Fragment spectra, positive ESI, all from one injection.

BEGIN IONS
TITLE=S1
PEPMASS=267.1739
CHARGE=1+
143.086 198 C11H11+ (loss of C8H12O)
155.086 148 C12H11+ (loss of C7H12O)
169.101 193 C13H13+ (loss of C6H10O)
181.101 110 C14H13+ (loss of C5H10O)
183.117 132 C14H15+ (loss of C5H8O)
193.101 147 C15H13+ (loss of C4H10O)
197.133 143 C15H17+ (loss of C4H6O)
199.148 600 C15H19+ (loss of C4H4O)
207.117 184 C16H15+ (loss of C3H8O)
223.148 583 C17H19+ (loss of C2H4O)
225.164 508 C17H21+ (loss of C2H2O)
239.179 262 C18H23+ (loss of CO)
249.164 611 C19H21+ (loss of H2O)
267.174 999 C19H23O+ precursor
END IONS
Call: Composition C19H23O+; not identified further. Estimated probability 1.00. Retention 12.4 min.

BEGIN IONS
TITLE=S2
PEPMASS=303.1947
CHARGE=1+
81.070 213 C6H9+
93.070 127 C7H9+
95.049 159 C6H7O+
105.070 267 C8H9+ (loss of C11H18O3)
119.086 250 C9H11+ (loss of C10H16O3)
131.086 119 C10H11+ (loss of C9H16O3)
133.101 151 C10H13+ (loss of C9H14O3)
173.133 569 C13H17+ (loss of C6H10O3)
175.148 999 C13H19+ (loss of C6H8O3)
225.164 210 C17H21+ (loss of C2H6O3)
249.164 141 C19H21+ (loss of 3 H2O)
267.174 143 C19H23O+ (loss of 2 H2O)
285.184 502 C19H25O2+ (loss of H2O)
303.195 248 C19H27O3+ precursor
END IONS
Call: Composition C19H27O3+; not identified further. Estimated probability 0.99. Retention 12.4 min.

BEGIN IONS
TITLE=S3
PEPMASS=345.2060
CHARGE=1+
81.070 499 C6H9+
105.070 393 C8H9+
131.085 516 C10H11+
143.085 519 C11H11+
145.101 391 C11H13+
157.101 503 C12H13+ (loss of C9H16O4)
159.117 662 C12H15+ (loss of C9H14O4)
169.101 328 C13H13+ (loss of C8H16O4)
171.117 675 C13H15+ (loss of C8H14O4)
173.132 753 C13H17+ (loss of C8H12O4)
183.117 262 C14H15+ (loss of C7H14O4)
199.148 999 C15H19+ (loss of C6H10O4)
225.164 650 C17H21+ (loss of C4H8O4)
285.184 790 C19H25O2+ (loss of C2H4O2)
END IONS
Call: Composition C21H29O4+; not identified further. Estimated probability 1.00. Retention 12.9 min.

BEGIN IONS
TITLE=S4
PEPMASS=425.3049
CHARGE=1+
79.054 117 C6H7+
81.070 449 C6H9+
93.070 49 C7H9+
107.085 57 C8H11+
109.101 84 C8H13+
173.096 60 C12H13O+
195.117 68 C15H15+
209.132 56 C16H17+
213.127 69 C15H17O+
224.156 55 C17H20+•
253.158 166 C18H21O+ (loss of C10H20O2)
267.174 304 C19H23O+ (loss of C9H18O2)
268.182 520 C19H24O+•
425.305 999 C28H41O3+ precursor
END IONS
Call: Composition C28H41O3+; not identified further. Likely class: Steroids and steroid derivatives. Estimated probability 1.00. Retention 12.8 min.

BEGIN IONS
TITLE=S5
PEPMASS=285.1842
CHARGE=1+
143.085 187 C11H11+ (loss of C8H14O2)
157.101 181 C12H13+ (loss of C7H12O2)
169.101 270 C13H13+ (loss of C6H12O2)
171.117 198 C13H15+ (loss of C6H10O2)
183.117 236 C14H15+ (loss of C5H10O2)
197.132 165 C15H17+ (loss of C4H8O2)
214.064 165
223.148 225 C17H19+ (loss of C2H6O2)
225.164 999 C17H21+ (loss of C2H4O2)
239.179 318 C18H23+ (loss of CH2O2)
249.163 328 C19H21+ (loss of 2 H2O)
267.174 324 C19H23O+ (loss of H2O)
270.126 157
285.184 838 C19H25O2+ precursor
END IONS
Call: Composition C19H25O2+; not identified further. Estimated probability 1.00. Retention 11.9 min.

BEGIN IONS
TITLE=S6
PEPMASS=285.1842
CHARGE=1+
143.085 245 C11H11+ (loss of C8H14O2)
155.085 178 C12H11+ (loss of C7H14O2)
157.101 386 C12H13+ (loss of C7H12O2)
169.101 354 C13H13+ (loss of C6H12O2)
171.117 296 C13H15+ (loss of C6H10O2)
173.132 176 C13H17+ (loss of C6H8O2)
183.117 337 C14H15+ (loss of C5H10O2)
207.117 178 C16H15+ (loss of C3H10O2)
223.148 218 C17H19+ (loss of C2H6O2)
225.164 686 C17H21+ (loss of C2H4O2)
239.179 199 C18H23+ (loss of CH2O2)
249.163 503 C19H21+ (loss of 2 H2O)
267.174 510 C19H23O+ (loss of H2O)
285.184 999 C19H25O2+ precursor
END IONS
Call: Composition C19H25O2+; not identified further. Estimated probability 1.00. Co-elutes with S2, which gives this ion as a fragment: possibly formed in the source. Retention 12.3 min.

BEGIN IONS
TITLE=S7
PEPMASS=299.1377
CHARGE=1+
181.089 39
183.055 83 C11H7N2O+ (loss of C6H12O2)
194.096 61 C14H12N+ (loss of C3H7NO3)
212.071 284 C13H10NO2+ (loss of C4H9NO)
215.081 67 C12H11N2O2+ (loss of C5H8O)
225.079 42
226.086 128 C14H12NO2+ (loss of C3H7NO)
238.086 44 C15H12NO2+ (loss of C2H7NO)
239.094 845 C15H13NO2+•
243.076 350 C13H11N2O3+ (loss of C4H8)
254.117 515 C16H16NO2+ (loss of CH3NO)
261.087 233
282.112 546 C17H16NO3+ (loss of NH3)
299.138 999 C17H19N2O3+ precursor
END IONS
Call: Level 4: C17H18N2O3 | [M+H]+. Retention 11.9 min.

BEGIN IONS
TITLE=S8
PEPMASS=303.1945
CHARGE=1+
89.023 298 C3H5O3+
105.070 294 C8H9+ (loss of C11H18O3)
107.085 273 C8H11+ (loss of C11H16O3)
143.085 278 C11H11+ (loss of C8H16O3)
145.101 404 C11H13+ (loss of C8H14O3)
157.101 325 C12H13+ (loss of C7H14O3)
159.117 556 C12H15+ (loss of C7H12O3)
199.148 549 C15H19+ (loss of C4H8O3)
201.164 680 C15H21+ (loss of C4H6O3)
215.180 999 C16H23+ (loss of C3H4O3)
225.164 411 C17H21+ (loss of C2H6O3)
267.174 319 C19H23O+ (loss of 2 H2O)
285.184 932 C19H25O2+ (loss of H2O)
303.195 488 C19H27O3+ precursor
END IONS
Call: C19H27O3+; most likely C19H26O3 as [M+H]+. No structure assigned. Estimated probability 0.83. Retention 11.9 min.

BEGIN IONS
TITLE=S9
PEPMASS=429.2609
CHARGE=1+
81.070 44 C6H9+
95.086 48 C7H11+
107.085 22 C8H11+
109.101 40 C8H13+
119.086 24 C9H11+
121.101 27 C9H13+
131.085 21 C10H11+
133.064 21 C9H9O+
133.101 23 C10H13+
145.101 25 C11H13+
165.091 50 C10H13O2+
327.193 270 C19H28NaO3+ (loss of C5H10O2)
411.325 34
429.261 999 C24H38NaO5+ precursor
END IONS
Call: C24H38NaO5+; most likely C24H38O5 as [M+Na]+. No structure assigned. Estimated probability 0.94. Retention 12.8 min.
Ranked candidates for C24H38O5 [M+Na]+: CCC(C)C(=O)OC1CC(C)CC2C=CC(C)C(CCC3CC(O)CC(=O)O3)C21, p=0.42 | CCC(C)C(=O)OC1CC(C)CC2C=CCC(CCCC3CC(O)CC(=O)O3)C21, p=0.08 | CCC(C)C(=O)OC12CCC(C)C=C1CCC(C)C2CCC1CC(O)CC(=O)O1, p=0.03 | something else, p=0.47

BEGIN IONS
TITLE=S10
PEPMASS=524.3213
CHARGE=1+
79.054 112
143.085 205 C11H11+
157.101 96 C12H13+
159.117 159 C12H15+
169.101 121 C13H13+
171.117 158 C13H15+
173.132 889 C13H17+
199.148 999 C15H19+
223.148 191 C17H19+
225.164 564 C17H21+
239.179 180 C18H23+
249.164 192 C19H21+
267.174 305 C19H23O+
285.184 297 C19H25O2+
END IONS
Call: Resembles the [M+NH4]+ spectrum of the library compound (CCC(C)C(=O)OC1CC(C)C=C2C(O)CC(C)C(CCC3CC(OC(C)=O)CC(=O)O3)C21, m/z 482.3112); the precursor differs by +C2H2O. Likely C28H42O8, observed as [M+NH4]+. The scaffold is a hypothesis. Retention 12.9 min.

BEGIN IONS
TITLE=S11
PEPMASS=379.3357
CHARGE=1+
81.070 461 C6H9+
83.086 806 C6H11+
95.085 444 C7H11+
105.070 310 C8H9+
107.085 335 C8H11+
109.101 310 C8H13+
125.132 307 C9H17+
131.086 265 C10H11+
133.101 277 C10H13+
145.101 797 C11H13+
147.117 270 C11H15+
159.117 650 C12H15+
253.195 349 C19H25+ (loss of C9H18)
379.336 999 C28H43+ precursor
END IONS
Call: Composition C28H43+; not identified further. Likely class: Steroids and steroid derivatives. Estimated probability 0.92. Retention 12.6 min.

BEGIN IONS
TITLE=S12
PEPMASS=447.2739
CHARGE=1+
79.054 616 C6H7+
131.086 371 C10H11+
143.086 457 C11H11+
157.101 488 C12H13+
159.117 942 C12H15+
169.101 378 C13H13+
171.117 340 C13H15+
173.133 999 C13H17+
183.117 319 C14H15+
199.148 834 C15H19+
225.164 891 C17H21+
249.163 395
267.174 295 C19H23O+ (loss of C7H16O5)
285.184 374 C19H25O2+ (loss of C7H14O4)
END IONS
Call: C26H39O6+; most likely C26H38O6 as [M+H]+. No structure assigned. Likely class: Lactones. Estimated probability 0.93. Retention 12.4 min.
Ranked candidates: CCC(C)C(=O)OC1CC(C)C=C2C=CC(C)C(CCC3CC(OC(C)=O)CC(=O)O3)C21 as [M+H]+, p=0.16 | CC(=O)CCC(C)C(=O)OC1CC(C)C=C2C=CC(C)C(CCC3CC(O)CC(=O)O3)C21 as [M+H]+, p=0.07 | CCC(C)C(=O)OC1CC(C)C(C(C)=O)=C2C=CC(C)C(CCC3CC(O)CC(=O)O3)C21 as [M+H]+, p=0.06 | CCC(C)C(=O)OC1CC(C)C=C2C(O)CC(C)C(CCC3CC(OC(C)=O)CC(=O)O3)C21 as [M+H-H2O]+, p=0.05 | CCC(C)C(=O)OC1CC(C)C=C2C=CC(C)C(CCC(CC(O)CC(=O)O)OC(C)=O)C21 as [M+H-H2O]+, p=0.03 | something else, p=0.63

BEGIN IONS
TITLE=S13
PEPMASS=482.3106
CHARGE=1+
143.070 104 C7H11O3+
143.085 193 C11H11+
159.117 236 C12H15+
169.101 180 C13H13+
171.117 158 C13H15+
173.133 994 C13H17+
199.148 999 C15H19+
223.148 126 C17H19+
225.164 613 C17H21+
239.180 158 C18H23+
243.174 665 C17H23O+
249.164 152 C19H21+
267.174 248
285.185 234
END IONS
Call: Composition C26H44NO7+; not identified further. This ion alone may not settle the call. Estimated probability 0.93. Retention 12.4 min.

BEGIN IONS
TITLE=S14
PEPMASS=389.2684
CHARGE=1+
79.054 359 C6H7+
81.070 839 C6H9+
91.054 278 C7H7+
93.070 392 C7H9+
95.085 999 C7H11+
105.070 275 C8H9+
107.086 332 C8H11+
109.101 498 C8H13+
121.101 307 C9H13+
135.117 299 C10H15+
343.263 256 C23H35O2+ (loss of CH2O2)
353.247 214 C24H33O2+ (loss of 2 H2O)
371.259 411 C24H35O3+ (loss of H2O)
389.269 484 C24H37O4+ precursor
END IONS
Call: Composition C24H37O4+; not identified further. Estimated probability 0.98. Retention 11.9 min.

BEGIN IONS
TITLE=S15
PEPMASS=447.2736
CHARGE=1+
79.054 156 C6H7+
131.085 161 C10H11+
143.085 267 C11H11+
157.101 154 C12H13+
159.117 254 C12H15+
169.101 140 C13H13+
171.117 229 C13H15+
173.132 713 C13H17+
199.148 999 C15H19+
225.164 461 C17H21+
239.179 158 C18H23+
249.163 220
267.174 190 C19H23O+ (loss of C7H16O5)
285.184 217 C19H25O2+ (loss of C7H14O4)
END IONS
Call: C26H39O6+; most likely C26H38O6 as [M+H]+. No structure assigned. Likely class: Lactones. Estimated probability 0.93. Retention 12.9 min.
Ranked candidates: CCC(C)C(=O)OC1CC(C)C=C2C=CC(C)C(CCC3CC(OC(C)=O)CC(=O)O3)C21 as [M+H]+, p=0.16 | CC(=O)CCC(C)C(=O)OC1CC(C)C=C2C=CC(C)C(CCC3CC(O)CC(=O)O3)C21 as [M+H]+, p=0.07 | CCC(C)C(=O)OC1CC(C)C(C(C)=O)=C2C=CC(C)C(CCC3CC(O)CC(=O)O3)C21 as [M+H]+, p=0.06 | CCC(C)C(=O)OC1CC(C)C=C2C(O)CC(C)C(CCC3CC(OC(C)=O)CC(=O)O3)C21 as [M+H-H2O]+, p=0.05 | CCC(C)C(=O)OC1CC(C)C=C2C=CC(C)C(CCC(CC(O)CC(=O)O)OC(C)=O)C21 as [M+H-H2O]+, p=0.03 | something else, p=0.63

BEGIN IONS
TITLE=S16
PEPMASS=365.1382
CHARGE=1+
107.049 105 C7H7O+
119.049 46 C8H7O+
121.028 69 C7H5O2+
135.044 132 C8H7O2+
147.044 167 C9H7O2+
163.039 54 C9H7O3+
175.039 41 C10H7O3+ (loss of C12H14O2)
223.075 339 C15H11O2+ (loss of C7H10O3)
251.070 155 C16H11O3+ (loss of C6H10O2)
279.065 71 C17H11O4+ (loss of C5H10O)
281.081 38
297.075 999 C17H13O5+ (loss of C5H8)
309.075 868 C18H13O5+ (loss of C4H8)
365.140 72 C22H21O5+ precursor
END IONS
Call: C22H21O5+; most likely C22H20O5 as [M+H]+. No structure assigned. Estimated probability 0.99. Retention 12.5 min.

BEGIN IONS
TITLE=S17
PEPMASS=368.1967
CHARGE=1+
100.112 49 C6H14N+
167.081 27
187.087 36
214.074 22
215.082 26
223.123 43 C15H15N2+ (loss of C6H11NO3)
251.105 26
252.113 255 C15H14N3O+ (loss of C6H12O2)
265.086 20
280.108 526 C16H14N3O2+ (loss of C5H12O)
308.175 40 C19H22N3O+ (loss of C2H4O2)
321.148 25
336.170 999 C20H22N3O2+ (loss of CH4O)
368.201 128 C21H26N3O3+ precursor
END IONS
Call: Composition C21H26N3O3+; not identified further. Estimated probability 0.99. Retention 12.1 min.

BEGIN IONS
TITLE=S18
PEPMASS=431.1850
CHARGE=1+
133.028 153 C8H5O2+
147.044 321 C9H7O2+
159.080 132 C11H11O+
171.080 210 C12H11O+
173.096 280 C12H13O+
201.091 150 C13H13O2+
289.122 214 C20H17O2+ (loss of C7H10O3)
301.122 132 C21H17O2+ (loss of C6H10O3)
317.117 141 C21H17O3+ (loss of C6H10O2)
345.112 482 C22H17O4+ (loss of C5H10O)
357.113 125 C23H17O4+ (loss of C4H10O)
363.123 999 C22H19O5+ (loss of C5H8)
375.123 960 C23H19O5+ (loss of C4H8)
431.185 167 C27H27O5+ precursor
END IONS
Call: Composition C27H27O5+; not identified further. Estimated probability 0.99. Retention 12.9 min.

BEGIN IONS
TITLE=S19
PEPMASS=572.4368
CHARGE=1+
71.086 144 C5H11+
72.081 508
85.101 139 C6H13+
89.060 999 C4H9O2+
129.102 69
133.086 558 C6H13O3+
148.076 265
177.112 174 C8H17O4+
256.165 62
272.200 286 C18H26NO+
357.217 166
371.270 84
415.255 78 C18H39O10+ (loss of C10H23N)
456.286 147
END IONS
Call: Composition C28H62NO10+; not identified further. Estimated probability 0.99. Retention 12.2 min.

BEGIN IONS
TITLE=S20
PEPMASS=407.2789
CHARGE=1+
79.054 304 C6H7+
81.070 794 C6H9+
83.086 184 C6H11+
93.070 259 C7H9+
95.049 366 C6H7O+
95.086 999 C7H11+
107.086 160 C8H11+
109.101 428 C8H13+
121.101 171 C9H13+
135.117 190 C10H15+
195.065 281 C10H11O4+
371.258 221 C24H35O3+ (loss of 2 H2O)
389.269 186 C24H37O4+ (loss of H2O)
407.279 287 C24H39O5+ precursor
END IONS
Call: Ion formula probably C24H39O5+. Estimated probability 0.78. Retention 11.9 min.

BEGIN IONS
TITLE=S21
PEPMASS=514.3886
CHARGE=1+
74.024 245 C2H4NO2+
81.070 86 C6H9+
83.086 220 C6H11+
88.039 400 C3H6NO2+
95.085 84 C7H11+
116.034 260 C4H6NO3+
125.132 88 C9H17+
134.045 999 C4H8NO4+
149.132 106 C11H17+
159.117 74 C12H15+
198.128 121 C14H16N+
199.131 102
255.211 137 C19H27+
381.352 164 C28H45+ (loss of C4H7NO4)
END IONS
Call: Composition C32H52NO4+; not identified further. Estimated probability 0.94. Retention 12.9 min.

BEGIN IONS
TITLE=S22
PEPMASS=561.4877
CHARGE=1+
79.054 73 C6H7+
81.070 310 C6H9+
83.086 108 C6H11+
93.070 108 C7H9+
95.086 277 C7H11+
97.101 73 C7H13+
107.085 78 C8H11+
109.101 143 C8H13+
119.085 68 C9H11+
121.101 100 C9H13+
135.117 78 C10H15+
307.263 60 C20H35O2+
543.478 70 C36H63O3+ (loss of H2O)
561.487 999 C36H65O4+ precursor
END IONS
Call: Composition C36H65O4+; not identified further. Likely class: Fatty Acyls. Estimated probability 1.00. Retention 12.7 min.

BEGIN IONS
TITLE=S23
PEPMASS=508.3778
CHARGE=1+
81.070 10 C6H9+
83.086 10 C6H11+
162.128 10 C11H16N+
173.133 15 C13H17+
208.133 16 C12H18NO2+
243.174 10 C17H23O+
282.185 10 C19H24NO+
294.186 17 C20H24NO+
322.216 13 C22H28NO+ (loss of C11H22O2)
329.198 35 C20H27NO3+•
338.247 10 C23H32NO+ (loss of C10H18O2)
368.222 165 C23H30NO3+ (loss of C10H20)
383.245 107 C24H33NO3+•
508.378 999 C33H50NO3+ precursor
END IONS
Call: Ion formula probably C33H50NO3+. Estimated probability 0.59. Retention 12.5 min.

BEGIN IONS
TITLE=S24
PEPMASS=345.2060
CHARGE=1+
81.070 236 C6H9+
131.086 320 C10H11+
143.086 385 C11H11+
145.101 288 C11H13+
157.101 330 C12H13+ (loss of C9H16O4)
159.117 390 C12H15+ (loss of C9H14O4)
169.101 258 C13H13+ (loss of C8H16O4)
171.117 403 C13H15+ (loss of C8H14O4)
173.133 999 C13H17+ (loss of C8H12O4)
199.148 854 C15H19+ (loss of C6H10O4)
225.164 588 C17H21+ (loss of C4H8O4)
249.163 234 C19H21+ (loss of C2H8O4)
267.174 230 C19H23O+ (loss of C2H6O3)
285.184 584 C19H25O2+ (loss of C2H4O2)
END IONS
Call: Composition C21H29O4+; not identified further. Estimated probability 1.00. Retention 12.4 min.

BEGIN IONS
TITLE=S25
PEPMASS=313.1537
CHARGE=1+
198.055 136 C12H8NO2+ (loss of C6H13NO)
213.066 79 C12H9N2O2+ (loss of C6H12O)
225.079 569 C14H11NO2+•
226.086 143 C14H12NO2+ (loss of C4H9NO)
229.061 101 C12H9N2O3+ (loss of C6H12)
240.102 546 C15H14NO2+ (loss of C3H7NO)
247.071 88
253.110 145 C16H15NO2+•
257.092 198 C14H13N2O3+ (loss of C4H8)
268.097 524 C16H14NO3+ (loss of C2H7N)
268.133 274 C17H18NO2+ (loss of CH3NO)
275.102 125
296.128 124 C18H18NO3+ (loss of NH3)
313.154 999 C18H21N2O3+ precursor
END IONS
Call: C18H21N2O3+ fits the precursor and fragments; [M+H]+ of C18H20N2O3. Structure not assigned. Retention 12.3 min.

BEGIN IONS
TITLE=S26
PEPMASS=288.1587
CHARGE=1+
144.081 82 C10H10N+ (loss of C7H12O3)
160.076 113 C10H10NO+ (loss of C7H12O2)
172.076 999 C11H10NO+ (loss of C6H12O2)
220.097 30
228.138 205 C15H18NO+ (loss of C2H4O2)
232.097 808 C13H14NO3+ (loss of C4H8)
288.159 425 C17H22NO3+ precursor
END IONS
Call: C17H22NO3+; most likely C17H21NO3 as [M+H]+. No structure assigned. Likely class: Indoles and derivatives. Estimated probability 0.97. Retention 12.0 min.
Ranked candidates for C17H21NO3 [M+H]+: CC(=O)OCCc1c[nH]c2cc(CC=C(C)C)c(O)cc12 (in silico), p=0.15 | COC(=O)Cc1c(C)[nH]c2cc(CC=C(C)C)c(O)cc12 (in silico), p=0.04 | something else, p=0.81

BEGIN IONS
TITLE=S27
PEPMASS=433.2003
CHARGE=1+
119.049 380 C8H7O+
147.044 676 C9H7O2+
173.096 585 C12H13O+
175.039 126 C10H7O3+
201.091 156 C13H13O2+
229.086 333 C14H13O3+
237.091 143 C16H13O2+ (loss of C11H16O3)
293.153 253 C20H21O2+ (loss of C7H8O3)
309.075 279 C18H13O5+ (loss of C9H16)
321.076 262 C19H13O5+ (loss of C8H16)
349.216 236 C24H29O2+ (loss of C3O3)
365.138 118 C22H21O5+ (loss of C5H8)
377.138 999 C23H21O5+ (loss of C4H8)
433.198 356 C27H29O5+ precursor
END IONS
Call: Composition C27H29O5+; not identified further. Estimated probability 0.99. Retention 12.5 min.

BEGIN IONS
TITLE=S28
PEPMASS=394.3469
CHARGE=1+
81.070 104 C6H9+
83.086 253 C6H11+
84.081 75 C5H10N+
109.101 63 C8H13+
125.132 88 C9H17+
159.117 125 C12H15+
199.148 62 C15H19+ (loss of C13H25N)
211.148 111 C16H19+ (loss of C12H25N)
225.163 69 C17H21+ (loss of C11H23N)
251.179 136 C19H23+ (loss of C9H21N)
253.195 194 C19H25+ (loss of C9H19N)
270.221 180 C19H28N+ (loss of C9H16)
377.321 187 C28H41+ (loss of NH3)
394.347 999 C28H44N+ precursor
END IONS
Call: Composition C28H44N+; not identified further. Likely class: Steroids and steroid derivatives. Estimated probability 0.90. Retention 11.8 min.

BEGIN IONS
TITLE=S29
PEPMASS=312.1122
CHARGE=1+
140.049 24
167.061 177 C11H7N2+ (loss of C9H7NO)
185.071 999 C11H9N2O+ (loss of C9H5N)
213.066 275
312.113 482 C20H14N3O+ precursor
END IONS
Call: C20H14N3O+; most likely C20H13N3O as [M+H]+. No structure assigned. Estimated probability 0.93. Retention 12.0 min.
Ranked candidates for C20H13N3O [M+H]+: (1H-Indol-3-yl)(9H-pyrido[3,4-b]indol-1-yl)methanone, O=C(c1c[nH]c2ccccc12)c1nccc2c1[nH]c1ccccc12, p=0.50 | Marinoquinoline F, O=C(c1c[nH]c2ccccc12)c1nc2ccccc2c2cc[nH]c12, p=0.12 | something else, p=0.38

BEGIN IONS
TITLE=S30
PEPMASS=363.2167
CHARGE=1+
105.070 229 C8H9+
131.085 340 C10H11+
143.086 381 C11H11+
145.101 254 C11H13+
157.101 269 C12H13+
159.117 551 C12H15+
169.101 213 C13H13+ (loss of C8H18O5)
171.117 240 C13H15+ (loss of C8H16O5)
173.133 999 C13H17+ (loss of C8H14O5)
199.148 703 C15H19+ (loss of C6H12O5)
225.164 498 C17H21+ (loss of C4H10O5)
243.174 256 C17H23O+ (loss of C4H8O4)
249.163 193 C19H21+ (loss of C2H10O5)
285.185 306 C19H25O2+ (loss of C2H6O3)
END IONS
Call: C21H31O5+; most likely C21H30O5 as [M+H]+. No structure assigned. Estimated probability 0.82. Retention 12.4 min.
Ranked candidates for C21H30O5 [M+H]+: CC(=O)OC1CC(C)C=C2C=CC(C)C(CCC3CC(O)CC(=O)O3)C21, p=0.24 | CC(=O)OC1CC(=O)OC(CCC2C(C)C=CC3=CC(C)CC(O)C32)C1 (in silico), p=0.04 | something else, p=0.72

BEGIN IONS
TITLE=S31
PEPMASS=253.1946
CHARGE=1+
81.070 144 C6H9+ (loss of C13H16)
93.070 99 C7H9+ (loss of C12H16)
95.085 134 C7H11+ (loss of C12H14)
105.070 100 C8H9+ (loss of C11H16)
107.085 111 C8H11+ (loss of C11H14)
131.085 108 C10H11+ (loss of C9H14)
143.086 197 C11H11+ (loss of C8H14)
145.101 288 C11H13+ (loss of C8H12)
157.101 213 C12H13+ (loss of C7H12)
159.117 235 C12H15+ (loss of C7H10)
171.117 158 C13H15+ (loss of C6H10)
183.117 86 C14H15+ (loss of C5H10)
197.132 180 C15H17+ (loss of C4H8)
253.195 999 C19H25+ precursor
END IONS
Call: Composition C19H25+; not identified further. Estimated probability 1.00. Retention 12.6 min.

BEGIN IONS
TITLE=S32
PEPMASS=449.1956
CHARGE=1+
135.044 90 C8H7O2+
147.044 894 C9H7O2+
161.060 92 C10H9O2+
175.039 88 C10H7O3+
237.091 117 C16H13O2+
265.086 86 C17H13O3+ (loss of C10H16O3)
309.075 465 C18H13O5+ (loss of C9H16O)
321.076 390 C19H13O5+ (loss of C8H16O)
375.123 110 C23H19O5+ (loss of C4H10O)
377.139 411 C23H21O5+ (loss of C4H8O)
381.133 212 C22H21O6+ (loss of C5H8)
393.133 999 C23H21O6+ (loss of C4H8)
411.143 79
449.196 144 C27H29O6+ precursor
END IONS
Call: Composition C27H29O6+; not identified further. Estimated probability 1.00. Retention 12.3 min.

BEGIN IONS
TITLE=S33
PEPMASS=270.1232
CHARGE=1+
113.071 29
125.071 375 C6H9N2O+ (loss of C9H7NO)
141.066 120 C6H9N2O2+ (loss of C9H7N)
153.066 999 C7H9N2O2+ (loss of C8H7N)
225.160 61
270.123 166 C15H16N3O2+ precursor
END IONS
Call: C15H16N3O2+; most likely C15H15N3O2 as [M+H]+. No structure assigned. Estimated probability 0.75. Retention 12.2 min.

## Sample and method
Source: Ampelomyces
MS platform: Q Exactive
Sample: extract: methanol-water (1:1); method: Scherzo column, positive ESI, Q Exactive; material: fungal Mycelia
Title: Tomato Endophyte Positive Mode
